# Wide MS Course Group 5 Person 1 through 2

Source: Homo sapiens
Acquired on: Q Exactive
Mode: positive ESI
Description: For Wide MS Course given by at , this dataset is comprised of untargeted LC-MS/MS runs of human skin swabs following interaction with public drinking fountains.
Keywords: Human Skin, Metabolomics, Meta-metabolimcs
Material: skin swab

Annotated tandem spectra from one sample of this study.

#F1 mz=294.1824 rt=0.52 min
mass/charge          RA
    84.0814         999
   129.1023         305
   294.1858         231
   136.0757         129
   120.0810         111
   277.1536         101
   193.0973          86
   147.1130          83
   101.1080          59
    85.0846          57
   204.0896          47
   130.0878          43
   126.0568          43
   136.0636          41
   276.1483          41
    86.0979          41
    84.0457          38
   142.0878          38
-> C15H24N3O3+; most likely C15H23N3O3 as [M+H]+. No structure assigned. Class: Carboxylic acids and derivatives. Estimated probability 0.95.
Assigned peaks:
  277.1536 C15H21N2O3+ (NH3 lost)
  193.0973 C10H13N2O2+
  147.1130 C6H15N2O2+
  136.0757 C8H10NO+
  129.1023 C6H13N2O+
  120.0810 C8H10N+
  101.1080 C5H13N2+
  84.0814 C5H10N+
Ranked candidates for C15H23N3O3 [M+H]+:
  Lysylphenylalanine, NCCCCC(N)C(=O)NC(Cc1ccccc1)C(=O)O 0.47
  phenylalanyllysine, NCCCCC(NC(=O)C(N)Cc1ccccc1)C(=O)O 0.11
  something else 0.42

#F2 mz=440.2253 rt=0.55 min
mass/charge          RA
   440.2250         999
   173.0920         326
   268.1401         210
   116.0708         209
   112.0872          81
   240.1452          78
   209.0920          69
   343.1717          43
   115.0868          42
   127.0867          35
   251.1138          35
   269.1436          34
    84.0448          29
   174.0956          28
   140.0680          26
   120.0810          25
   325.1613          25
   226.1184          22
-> C18H30N7O6+; most likely C18H29N7O6 as [M+H]+. No structure assigned. Class: Polypeptides. Estimated probability 0.97.
Assigned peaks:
  440.2250 C18H30N7O6+ (precursor)
  343.1717 C13H23N6O5+ (C5H7NO lost)
  325.1613 C13H21N6O4+
  268.1401 C11H18N5O3+
  251.1138 C11H15N4O3+
  226.1184 C10H16N3O3+
  209.0920 C10H13N2O3+
  173.0920 C7H13N2O3+
  127.0867 C6H11N2O+
  120.0810 C8H10N+
  116.0708 C5H10NO2+
  115.0868 C5H11N2O+
  112.0872 C5H10N3+
  84.0448 C4H6NO+
Ranked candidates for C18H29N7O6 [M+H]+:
  N=C(N)NCCCC(NC(=O)C1CCC(=O)N1)C(=O)NCC(=O)N1CCCC1C(=O)O (in silico) 0.21
  something else 0.79

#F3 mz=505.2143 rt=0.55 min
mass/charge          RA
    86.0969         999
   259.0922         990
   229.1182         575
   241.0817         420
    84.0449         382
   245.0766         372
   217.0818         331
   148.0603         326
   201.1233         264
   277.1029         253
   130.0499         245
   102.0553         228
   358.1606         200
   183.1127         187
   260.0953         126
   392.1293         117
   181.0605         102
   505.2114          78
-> C20H33N4O11+; most likely C20H32N4O11 as [M+H]+. No structure assigned. Class: Polypeptides. Estimated probability 0.99.
Assigned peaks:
  505.2114 C20H33N4O11+ (precursor)
  392.1293 C14H22N3O10+
  358.1606 C15H24N3O7+
  277.1029 C10H17N2O7+
  259.0922 C10H15N2O6+
  245.0766 C9H13N2O6+
  241.0817 C10H13N2O5+
  229.1182 C10H17N2O4+
  217.0818 C8H13N2O5+
  201.1233 C9H17N2O3+
  183.1127 C9H15N2O2+
  181.0605 C8H9N2O3+
  148.0603 C5H10NO4+
  130.0499 C5H8NO3+
  102.0553 C4H8NO2+
  86.0969 C5H12N+
  84.0449 C4H6NO+
Ranked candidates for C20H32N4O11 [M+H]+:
  CCC(C)C(N)C(=O)NC(CC(=O)O)C(=O)NC(CCC(=O)O)C(=O)NC(CCC(=O)O)C(=O)O (in silico) 0.15
  something else 0.85

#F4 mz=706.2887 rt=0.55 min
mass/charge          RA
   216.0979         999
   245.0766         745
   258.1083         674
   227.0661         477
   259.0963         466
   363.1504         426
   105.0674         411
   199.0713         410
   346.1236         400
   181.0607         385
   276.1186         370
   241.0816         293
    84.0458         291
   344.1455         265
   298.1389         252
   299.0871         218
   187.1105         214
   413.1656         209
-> C27H44N7O15+; most likely C27H43N7O15 as [M+H]+. No structure assigned. Estimated probability 0.95.
Assigned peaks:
  276.1186 C10H18N3O6+
  259.0963 C15H15O4+
  258.1083 C10H16N3O5+
  245.0766 C9H13N2O6+
  241.0816 C10H13N2O5+
  227.0661 C9H11N2O5+
  216.0979 C8H14N3O4+
  199.0713 C8H11N2O4+
  187.1105 C11H13N3+•
  181.0607 C8H9N2O3+

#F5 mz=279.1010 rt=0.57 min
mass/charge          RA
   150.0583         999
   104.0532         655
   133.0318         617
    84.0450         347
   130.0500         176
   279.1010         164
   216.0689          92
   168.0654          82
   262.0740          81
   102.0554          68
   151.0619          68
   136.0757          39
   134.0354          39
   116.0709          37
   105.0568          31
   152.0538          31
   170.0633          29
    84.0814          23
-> C10H18N2O5S, seen as [M+H]+. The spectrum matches gamma-Glutamylmethionine, CSCCC(NC(=O)CCC(N)C(=O)O)C(=O)O (MSI level 2).
Assigned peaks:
  279.1010 C10H19N2O5S+ (precursor)
  262.0740 C10H16NO5S+ (NH3 lost)
  216.0689 C9H14NO3S+ (CH5NO2 lost)
  170.0633 C8H12NOS+
  168.0654 C8H10NO3+
  150.0583 C5H12NO2S+ from *NC(CCSC)C(=O)O
  133.0318 C5H9O2S+ from *C(CCSC)C(=O)O
  130.0500 C5H8NO3+ from *C(=O)CCC(N)C(=O)O
  104.0532 C4H10NS+
  102.0554 C4H8NO2+ from *CCC(N)C(=O)O
  84.0450 C4H6NO+

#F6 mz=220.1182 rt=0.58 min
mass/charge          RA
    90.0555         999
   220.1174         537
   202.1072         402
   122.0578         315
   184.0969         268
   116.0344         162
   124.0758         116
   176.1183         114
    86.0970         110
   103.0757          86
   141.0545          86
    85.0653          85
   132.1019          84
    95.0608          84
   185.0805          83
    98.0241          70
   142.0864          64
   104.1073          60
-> The ion is C9H18NO5+. Class: Organooxygen compounds. Estimated probability 1.00.
Assigned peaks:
  220.1174 C9H18NO5+ (precursor)
  202.1072 C9H16NO4+ (H2O lost)
  185.0805 C9H13O4+ (H2O + NH3 lost)
  184.0969 C9H14NO3+ (2 H2O lost)
  142.0864 C7H12NO2+ (C2H6O3 lost)
  141.0545 C7H9O3+ (C2H9NO2 lost)
  132.1019 C6H14NO2+ (C3H4O3 lost)
  124.0758 C7H10NO+ (C2H8O4 lost)
  116.0344 C4H6NO3+
  104.1073 C5H14NO+
  103.0757 C5H11O2+
  98.0241 C4H4NO2+
  90.0555 C3H8NO2+
  86.0970 C5H12N+
  85.0653 C5H9O+

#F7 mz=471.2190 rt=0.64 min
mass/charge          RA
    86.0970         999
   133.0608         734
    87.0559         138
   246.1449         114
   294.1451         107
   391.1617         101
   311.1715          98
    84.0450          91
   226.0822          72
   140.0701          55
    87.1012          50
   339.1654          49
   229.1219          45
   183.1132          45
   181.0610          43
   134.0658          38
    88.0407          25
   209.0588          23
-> C19H31N6O8+; most likely C19H30N6O8 as [M+H]+. No structure assigned. Class: Polypeptides. Estimated probability 0.99.
Assigned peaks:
  391.1617 C18H23N4O6+ (CH8N2O2 lost)
  339.1654 C15H23N4O5+
  294.1451 C14H20N3O4+
  246.1449 C10H20N3O4+
  229.1219 C15H17O2+
  226.0822 C9H12N3O4+
  183.1132 C9H15N2O2+
  181.0610 C8H9N2O3+
  140.0701 C7H10NO2+
  133.0608 C4H9N2O3+
  87.0559 C3H7N2O+
  86.0970 C5H12N+
  84.0450 C4H6NO+
Ranked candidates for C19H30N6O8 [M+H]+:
  CC(C)CC(NC(=O)C(CC(N)=O)NC(=O)C1CCC(=O)N1)C(=O)NC(CC(N)=O)C(=O)O (in silico) 0.20
  something else 0.80

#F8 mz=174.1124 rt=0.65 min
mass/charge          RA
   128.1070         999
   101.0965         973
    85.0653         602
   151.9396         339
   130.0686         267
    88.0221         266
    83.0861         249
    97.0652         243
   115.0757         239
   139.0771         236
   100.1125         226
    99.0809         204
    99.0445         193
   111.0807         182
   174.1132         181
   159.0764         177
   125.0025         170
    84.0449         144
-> C8H16NO3+; most likely C8H15NO3 as [M+H]+. No structure assigned. Estimated probability 0.81.
Assigned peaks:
  174.1132 C8H16NO3+ (precursor)
  128.1070 C7H14NO+ (CH2O2 lost)
  115.0757 C6H11O2+ (C2H5NO lost)
  111.0807 C7H11O+ (CH5NO2 lost)
  101.0965 C6H13O+ (C2H3NO2 lost)
  100.1125 C6H14N+ (C2H2O3 lost)
  99.0809 C6H11O+ (C2H5NO2 lost)
  99.0445 C5H7O2+ (C3H9NO lost)
  97.0652 C6H9O+ (C2H7NO2 lost)
  85.0653 C5H9O+ (C3H7NO2 lost)
  84.0449 C4H6NO+ (C4H10O2 lost)
  83.0861 C6H11+ (C2H5NO3 lost)
